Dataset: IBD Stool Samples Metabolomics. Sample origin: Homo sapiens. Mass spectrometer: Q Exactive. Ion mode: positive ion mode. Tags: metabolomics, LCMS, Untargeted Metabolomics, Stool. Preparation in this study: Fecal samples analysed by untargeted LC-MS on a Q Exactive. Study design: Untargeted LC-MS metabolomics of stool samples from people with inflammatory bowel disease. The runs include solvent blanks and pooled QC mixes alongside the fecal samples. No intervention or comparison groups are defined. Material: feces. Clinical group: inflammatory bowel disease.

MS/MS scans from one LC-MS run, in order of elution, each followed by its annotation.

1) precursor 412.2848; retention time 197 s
above 33% of base peak at m/z 76.040 [C2H6NO2+] / 81.070 [C6H9+] / 158.081 [C7H12NO3+] / 159.117 [C12H15+] / 161.133 [C12H17+] / 199.149 [C15H19+] / 213.164 [C16H21+] / 319.242 [C24H31+] / 337.253 [C24H33O+] / 412.285 [C26H38NO3+ precursor].
Interpretation: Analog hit: Glycoursodeoxycholic acid | CC(CCC(=O)NCC(=O)O)C1CCC2C3C(O)CC4CC(O)CCC4(C)C3CCC12C | [M+H-2H2O]+ | delta -2.0157 | -H2. That gives C26H38NO3+. Treat the relationship as a lead only.

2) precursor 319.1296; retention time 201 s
above 33% of base peak at m/z 148.076 [C9H10NO+] / 166.086 [C9H12NO2+] / 194.082 [C10H12NO3+] / 256.097 [C15H14NO3+] / 302.102 [C16H16NO5+].
8-33% at m/z 188.071 [C11H10NO2+] / 228.102 [C14H14NO2+] / 273.160 / 284.092 [C16H14NO4+] / 303.106.
Interpretation: Tentative composition C16H19N2O5+. (p = 0.59)

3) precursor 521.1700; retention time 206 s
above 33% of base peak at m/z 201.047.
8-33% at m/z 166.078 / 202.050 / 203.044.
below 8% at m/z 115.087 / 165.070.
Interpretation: Not annotated.

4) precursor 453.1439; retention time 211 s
above 33% of base peak at m/z 207.092 [C14H11N2+] / 235.098 [C14H11N4+].
8-33% at m/z 180.081 [C13H10N+] / 190.065 [C14H8N+] / 208.095.
below 8% at m/z 178.078 / 180.102 / 206.084 / 219.053 [C8H12ClN2O3+] / 236.102.
Interpretation: The ion is C22H22ClN6O3+. (p = 0.93)

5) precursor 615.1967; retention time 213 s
above 33% of base peak at m/z 192.081 [C14H10N+] / 207.092 [C14H11N2+] / 235.098 [C14H11N4+].
8-33% at m/z 169.053 [C8H10ClN2+] / 180.081 [C13H10N+] / 261.102 [C17H13N2O+] / 375.137 / 383.124 / 403.144 / 421.154.
Interpretation: Likely formula C28H31ClN6O8 ([M+H]+, ion C28H32ClN6O8+). (p = 0.98)

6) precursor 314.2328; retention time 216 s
above 33% of base peak at m/z 85.029 [C4H5O2+] / 314.233 [C17H32NO4+ precursor].
8-33% at m/z 60.081 [C3H10N+] / 153.128 [C10H17O+] / 255.113 / 255.159 [C14H23O4+].
below 8% at m/z 69.070 [C5H9+] / 81.070 [C6H9+] / 86.032 / 135.117 [C10H15+].
Interpretation: Lipid: CAR 10:1 (C17H31NO4, [M+H]+).

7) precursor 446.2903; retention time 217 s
above 33% of base peak at m/z 76.040 [C2H6NO2+] / 158.081 [C7H12NO3+] / 201.047 / 209.133 [C16H17+] / 227.143 [C16H19O+] / 317.227 [C24H29+] / 335.237 [C24H31O+] / 337.253 [C24H33O+] / 412.284.
8-33% at m/z 336.240.
Interpretation: Level 3: related to the [M+H-H2O]+ ion of glycohyocholic acid, CC(CCC(=O)NCC(=O)O)C1CCC2C3C(O)C(O)C4CC(O)CCC4(C)C3CCC12C, with -H2 (-2.0157 Da). Ion formula C26H40NO5+. Treat the relationship as a lead only.

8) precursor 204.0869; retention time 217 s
above 33% of base peak at m/z 138.055 [C7H8NO2+].
8-33% at m/z 84.045 [C4H6NO+] / 98.060 [C5H8NO+] / 126.055 [C6H8NO2+] / 144.066 [C6H10NO3+] / 168.066 [C8H10NO3+].
below 8% at m/z 96.044 [C5H6NO+] / 139.059 / 166.079 / 167.081.
Interpretation: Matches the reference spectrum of N-acetylglucosamine. Formula C8H15NO6, ion [M+H-H2O]+, structure OC1C(O)C(CO)OC(O)C1N=C(C)O. Alternative with the same formula: N-Acetyl-D-Mannosamine (CC(O)=NC(C=O)C(O)C(O)C(O)CO). Compound class: Organooxygen compounds.

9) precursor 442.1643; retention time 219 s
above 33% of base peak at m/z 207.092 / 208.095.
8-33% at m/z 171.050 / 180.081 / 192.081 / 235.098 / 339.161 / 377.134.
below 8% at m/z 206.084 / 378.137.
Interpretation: No confident match or formula.

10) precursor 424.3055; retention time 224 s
above 33% of base peak at m/z 371.258 [C24H35O3+].
8-33% at m/z 85.029 [C4H5O2+] / 95.086 [C7H11+] / 107.086 [C8H11+] / 245.154 / 302.139 / 353.248 [C24H33O2+] / 355.264 / 372.262 / 389.269 [C24H37O4+].
Interpretation: Likely formula C24H38O5 ([M+NH4]+, ion C24H42NO5+). Class: Steroids and steroid derivatives. (p = 0.98).
Ranked candidates for C24H38O5 [M+NH4]+: 3-alpha-7-beta-12-keto, CC(CCC(=O)O)C1CCC2C3C(O)CC4CC(O)CCC4(C)C3CC(=O)C12C 0.30 | CC(CCC(=O)O)C1CC(O)C2=C3CCC4CC(O)CCC4(C)C3CC(O)C21C 0.04 | other 0.66

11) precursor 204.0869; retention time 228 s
above 33% of base peak at m/z 138.055 [C7H8NO2+].
8-33% at m/z 126.055 [C6H8NO2+] / 144.066 [C6H10NO3+] / 168.066 [C8H10NO3+].
below 8% at m/z 84.045 [C4H6NO+] / 87.044 [C4H7O2+] / 96.044 [C5H6NO+] / 98.060 [C5H8NO+] / 139.059 / 186.076 [C8H12NO4+].
Interpretation: The ion is C8H14NO5+. Class: Organooxygen compounds. (p = 1.00)

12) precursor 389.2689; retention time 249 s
above 33% of base peak at m/z 149.024 [C8H5O3+] / 353.248 [C24H33O2+] / 371.258 [C24H35O3+].
8-33% at m/z 57.070 [C4H9+] / 71.086 [C5H11+] / 85.029 [C4H5O2+] / 197.133 [C15H17+] / 215.143 [C15H19O+] / 354.251 / 372.262.
Interpretation: The ion is C24H37O4+. Class: Steroids and steroid derivatives. (p = 1.00)

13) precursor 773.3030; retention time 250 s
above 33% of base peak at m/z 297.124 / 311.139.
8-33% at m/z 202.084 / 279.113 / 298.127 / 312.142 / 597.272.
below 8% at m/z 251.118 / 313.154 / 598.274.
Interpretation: Not annotated.

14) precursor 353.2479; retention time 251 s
above 33% of base peak at m/z 353.248 [C24H33O2+ precursor].
8-33% at m/z 81.070 [C6H9+] / 85.029 [C4H5O2+] / 95.086 [C7H11+] / 105.070 [C8H9+] / 145.101 [C11H13+] / 157.101 [C12H13+] / 211.148 [C16H19+] / 225.164 [C17H21+] / 252.187 [C19H24+•].
Interpretation: The ion is C24H33O2+. Class: Steroids and steroid derivatives. (p = 1.00)

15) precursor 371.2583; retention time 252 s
above 33% of base peak at m/z 81.070 [C6H9+] / 353.248 [C24H33O2+].
8-33% at m/z 95.086 [C7H11+] / 105.070 [C8H9+] / 119.086 [C9H11+] / 145.101 [C11H13+] / 157.101 [C12H13+] / 211.149 [C16H19+] / 354.251 / 371.258 [C24H35O3+ precursor].
Interpretation: Likely formula C24H38O5 ([M+H-2H2O]+, ion C24H35O3+). Class: Steroids and steroid derivatives. (p = 0.92).
Ranked candidates for C24H38O5 [M+H-2H2O]+: 3beta,7alpha,12alpha-Trihydroxychol-5-en-24-oic Acid, CC(CCC(=O)O)C1CCC2C3C(O)C=C4CC(O)CCC4(C)C3CC(O)C12C 0.06 | CC(CCC(=O)O)C1CCC2C3C(O)C=C4CC(O)CCC4(C)C3C(O)CC12C 0.04 | other 0.90

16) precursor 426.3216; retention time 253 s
above 33% of base peak at m/z 355.263 [C24H35O2+] / 373.274 [C24H37O3+].
8-33% at m/z 213.164 [C16H21+] / 337.253 [C24H33O+] / 356.267 / 374.277.
below 8% at m/z 147.117 [C11H15+] / 159.117 [C12H15+] / 161.133 [C12H17+] / 245.154.
Interpretation: cholic acid, C24H40O5, [M+NH4]+, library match (level 2). SMILES CC(CCC(=O)O)C1CCC2C3C(O)CC4CC(O)CCC4(C)C3CC(O)C12C. Belongs to Steroids and steroid derivatives.

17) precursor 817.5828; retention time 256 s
above 33% of base peak at m/z 355.263 [C24H35O2+] / 373.274 [C24H37O3+].
8-33% at m/z 356.267 / 374.277.
below 8% at m/z 159.117 [C12H15+] / 199.149 [C15H19+] / 213.164 [C16H21+] / 245.154 [C16H21O2+] / 319.242 [C24H31+] / 337.253 [C24H33O+].
Interpretation: The ion is C48H81O10+. Class: Steroids and steroid derivatives. (p = 1.00).
Ranked candidates for C24H40O5 [2M+H]+: cholic acid, CC(CCC(=O)O)C1CCC2C3C(O)CC4CC(O)CCC4(C)C3CC(O)C12C 0.30 | other 0.70

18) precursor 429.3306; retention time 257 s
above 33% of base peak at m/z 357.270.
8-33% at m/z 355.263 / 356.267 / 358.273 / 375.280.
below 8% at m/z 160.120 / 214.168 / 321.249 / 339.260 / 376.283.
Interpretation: No confident match or formula.

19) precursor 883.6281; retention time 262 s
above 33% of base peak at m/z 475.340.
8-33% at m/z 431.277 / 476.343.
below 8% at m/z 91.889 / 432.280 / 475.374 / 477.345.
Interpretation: No annotation.

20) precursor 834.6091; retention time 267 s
above 33% of base peak at m/z 355.263 [C24H35O2+] / 373.274 [C24H37O3+].
8-33% at m/z 356.267 / 374.277 / 426.321 [C24H44NO5+].
below 8% at m/z 199.149 / 213.164 [C16H21+] / 245.154 / 319.242 / 337.253 [C24H33O+].
Interpretation: The ion is C48H84NO10+. (p = 0.95)

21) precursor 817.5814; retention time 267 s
above 33% of base peak at m/z 355.263 [C24H35O2+] / 373.274 [C24H37O3+].
8-33% at m/z 245.154 [C16H21O2+] / 356.267 / 374.278.
below 8% at m/z 91.889 / 133.101 [C10H13+] / 213.164 [C16H21+] / 426.322 / 665.802.
Interpretation: The ion is C48H81O10+. Class: Steroids and steroid derivatives. (p = 1.00).
Ranked candidates for C24H40O5 [2M+H]+: cholic acid, CC(CCC(=O)O)C1CCC2C3C(O)CC4CC(O)CCC4(C)C3CC(O)C12C 0.30 | other 0.70

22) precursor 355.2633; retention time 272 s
above 33% of base peak at m/z 85.029 [C4H5O2+] / 355.263 [C24H35O2+ precursor].
8-33% at m/z 81.070 [C6H9+] / 95.086 [C7H11+] / 107.086 [C8H11+] / 145.102 [C11H13+] / 147.117 [C11H15+] / 159.117 [C12H15+] / 161.133 [C12H17+] / 213.164 [C16H21+].
Interpretation: The ion is C24H35O2+. Class: Steroids and steroid derivatives. May be an in-source fragment. (p = 1.00)

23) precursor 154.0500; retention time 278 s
above 33% of base peak at m/z 136.040 [C7H6NO2+] / 154.050 [C7H8NO3+ precursor].
8-33% at m/z 95.049 [C6H7O+] / 108.045 [C6H6NO+] / 113.964.
below 8% at m/z 72.937 / 97.065 / 114.055 / 126.055 [C6H8NO2+] / 127.076.
Interpretation: Likely formula C7H7NO3 ([M+H]+, ion C7H8NO3+). (p = 0.96).
Ranked candidates for C7H7NO3 [M+H]+: 5-Aminosalicylic acid, Nc1ccc(O)c(C(=O)O)c1 0.17 | Iso-maleimycin, O=C1NC(=O)C2=C1CC(O)C2 0.11 | 2-Amino-5-hydroxybenzoic acid, Nc1ccc(O)cc1C(=O)O 0.09 | other 0.63

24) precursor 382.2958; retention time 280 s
above 33% of base peak at m/z 85.029 [C4H5O2+] / 382.295 [C22H40NO4+ precursor].
8-33% at m/z 60.081 [C3H10N+] / 67.055 [C5H7+] / 69.070 [C5H9+] / 81.070 [C6H9+] / 95.086 [C7H11+] / 109.101 [C8H13+] / 201.164 [C15H21+] / 365.320.
Interpretation: The ion is C22H40NO4+. (p = 0.96)

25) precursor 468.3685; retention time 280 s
above 33% of base peak at m/z 397.310 [C27H41O2+] / 415.321 [C27H43O3+].
8-33% at m/z 95.086 [C7H11+] / 133.102 [C10H13+] / 145.102 [C11H13+] / 147.118 [C11H15+] / 159.117 [C12H15+] / 289.216 / 398.314 / 416.324.
Interpretation: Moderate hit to trihydroxycholestanoic acid, CC(CCCC(C)C1CCC2C3C(O)CC4CC(O)CCC4(C)C3CC(O)C12C)C(=O)O; C27H46O5 as [M+NH4]+. The formula is firmer than the structure. Class: Lipids and lipid-like molecules / Steroids and steroid derivatives.

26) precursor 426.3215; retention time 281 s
above 33% of base peak at m/z 355.263 [C24H35O2+].
8-33% at m/z 356.267 / 373.274 [C24H37O3+] / 374.277.
below 8% at m/z 159.117 [C12H15+] / 199.149 [C15H19+] / 213.164 [C16H21+] / 245.154 / 319.242 / 337.253 [C24H33O+].
Interpretation: cholic acid, C24H40O5, [M+NH4]+, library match (level 2). SMILES CC(CCC(=O)O)C1CCC2C3C(O)CC4CC(O)CCC4(C)C3CC(O)C12C. Compound class: Lipids and lipid-like molecules > Steroids and steroid derivatives.

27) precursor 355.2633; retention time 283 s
above 33% of base peak at m/z 355.263 [C24H35O2+ precursor].
8-33% at m/z 81.070 [C6H9+] / 85.029 [C4H5O2+] / 90.977 / 95.086 [C7H11+] / 107.086 [C8H11+] / 133.102 [C10H13+] / 147.117 [C11H15+] / 159.117 [C12H15+] / 213.164 [C16H21+].
Interpretation: The ion is C24H35O2+. Class: Steroids and steroid derivatives. May be an in-source fragment. (p = 1.00)

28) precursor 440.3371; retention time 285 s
above 33% of base peak at m/z 85.029 [C4H5O2+] / 440.338 [C25H46NO5+ precursor].
8-33% at m/z 60.081 [C3H10N+] / 81.070 [C6H9+] / 90.977 / 91.889 / 95.086 [C7H11+] / 109.101 [C8H13+].
below 8% at m/z 69.070 [C5H9+] / 107.086 [C8H11+].
Interpretation: [M+H]+ of CAR 18:2;O, C25H45NO5 (rule-based lipid annotation).

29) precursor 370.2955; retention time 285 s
above 33% of base peak at m/z 85.029 [C4H5O2+].
8-33% at m/z 60.081 [C3H10N+] / 370.296 [C21H40NO4+ precursor].
below 8% at m/z 86.032 / 144.102 / 311.222.
Interpretation: Fragments are those of a acylcarnitine. Mass fits CAR 14:1, C21H39NO4, as [M+H]+.

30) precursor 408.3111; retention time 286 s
above 33% of base peak at m/z 355.263 [C24H35O2+].
8-33% at m/z 81.070 [C6H9+] / 84.081 / 95.086 [C7H11+] / 105.070 [C8H9+] / 133.102 [C10H13+] / 161.133 [C12H17+] / 195.124 / 199.149 [C15H19+] / 356.267.
Interpretation: The ion is C24H42NO4+. Class: Steroids and steroid derivatives. (p = 1.00)

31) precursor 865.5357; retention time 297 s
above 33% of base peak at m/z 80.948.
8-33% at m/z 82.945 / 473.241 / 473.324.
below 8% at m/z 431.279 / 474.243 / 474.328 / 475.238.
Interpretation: Not annotated.

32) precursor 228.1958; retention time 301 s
above 33% of base peak at m/z 55.055 [C4H7+] / 67.055 [C5H7+] / 83.086 [C6H11+] / 95.086 [C7H11+] / 100.112 [C6H14N+] / 109.101 [C8H13+] / 175.148 [C13H19+].
8-33% at m/z 69.070 [C5H9+] / 81.070 [C6H9+] / 193.159 [C13H21O+].
Interpretation: The ion is C13H26NO2+. (p = 1.00)

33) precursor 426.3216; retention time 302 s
above 33% of base peak at m/z 355.263 [C24H35O2+].
8-33% at m/z 356.267 / 373.274 [C24H37O3+] / 374.278.
below 8% at m/z 147.117 [C11H15+] / 159.117 [C12H15+] / 199.149 [C15H19+] / 213.164 [C16H21+] / 245.154 / 337.252 [C24H33O+].
Interpretation: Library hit: cholic acid; C24H40O5; [M+NH4]+; CC(CCC(=O)O)C1CCC2C3C(O)CC4CC(O)CCC4(C)C3CC(O)C12C. Class: Lipids and lipid-like molecules / Steroids and steroid derivatives.

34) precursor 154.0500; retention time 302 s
above 33% of base peak at m/z 154.050 [C7H8NO3+ precursor].
8-33% at m/z 95.049 [C6H7O+] / 108.045 [C6H6NO+] / 113.964 / 136.040 [C7H6NO2+].
below 8% at m/z 67.055 [C5H7+] / 72.937 / 127.076 / 130.017 / 131.975.
Interpretation: Likely formula C7H7NO3 ([M+H]+, ion C7H8NO3+). (p = 0.95).
Ranked candidates for C7H7NO3 [M+H]+: 5-Aminosalicylic acid, Nc1ccc(O)c(C(=O)O)c1 0.17 | Iso-maleimycin, O=C1NC(=O)C2=C1CC(O)C2 0.11 | 2-Amino-5-hydroxybenzoic acid, Nc1ccc(O)cc1C(=O)O 0.09 | other 0.63

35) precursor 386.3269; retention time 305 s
above 33% of base peak at m/z 85.029 [C4H5O2+] / 386.326 [C22H44NO4+ precursor].
8-33% at m/z 60.081 [C3H10N+] / 62.061 [C2H8NO+] / 95.086 [C7H11+] / 106.050 [C3H8NO3+] / 133.086.
below 8% at m/z 89.060 / 109.102 [C8H13+] / 371.228.
Interpretation: The ion is C22H44NO4+. Class: Fatty Acyls. (p = 0.98)

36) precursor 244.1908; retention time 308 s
above 33% of base peak at m/z 226.180 [C13H24NO2+].
8-33% at m/z 81.070 [C6H9+] / 83.086 [C6H11+] / 95.086 [C7H11+] / 121.101 [C9H13+] / 163.148 [C12H19+] / 173.133 [C13H17+] / 180.175 [C12H22N+] / 208.169 [C13H22NO+] / 227.184.
Interpretation: Likely formula C13H25NO3 ([M+H]+, ion C13H26NO3+). Class: Fatty Acyls. (p = 0.94).
Ranked candidates for C13H25NO3 [M+H]+: 13-amino-13-oxotridecanoic acid, NC(=O)CCCCCCCCCCCC(=O)O (in silico) 0.21 | other 0.79

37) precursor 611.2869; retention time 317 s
above 33% of base peak at m/z 311.139 [C18H19N2O3+].
8-33% at m/z 312.143 / 313.155 [C18H21N2O3+].
below 8% at m/z 237.102 / 256.293 / 311.977 / 341.207 [C17H29N2O5+] / 466.715 / 527.385 / 611.286 [C35H39N4O6+ precursor].
Interpretation: Likely formula C35H38N4O6 ([M+H]+, ion C35H39N4O6+). Class: Tetrapyrroles and derivatives. (p = 0.93).
Ranked candidates for C35H38N4O6 [M+H]+: C=CC1=C(C)C(C=c2[nH]c(=Cc3[nH]c(C=C4NC(=O)C(C)=C4C=C)c(C)c3CCC(=O)OC)c(CCC(=O)OC)c2C)=NC1=O 0.30 | C=CC1=C(C)C(C=C2NC(=O)C(CCC(=O)OC)=C2C)=NC1=Cc1[nH]c(C=C2NC(=O)C(CCC(=O)OC)=C2C)c(C=C)c1C 0.04 | C=CC1=C(C)C(=O)NC1=Cc1[nH]c(C=c2[nH]c(=CC3=NC(=O)C(C)=C3C=C)c(C)c2CCC(=O)OC)c(CCC(=O)OC)c1C 0.03 | other 0.63

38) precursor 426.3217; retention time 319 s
above 33% of base peak at m/z 355.263 [C24H35O2+].
8-33% at m/z 356.267 / 373.274 [C24H37O3+] / 374.278.
below 8% at m/z 145.101 [C11H13+] / 159.117 [C12H15+] / 199.149 [C15H19+] / 213.164 [C16H21+] / 245.154 / 337.253 [C24H33O+].
Interpretation: C24H40O5, seen as [M+NH4]+. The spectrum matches cholic acid, CC(CCC(=O)O)C1CCC2C3C(O)CC4CC(O)CCC4(C)C3CC(O)C12C (MSI level 2). (Steroids and steroid derivatives)
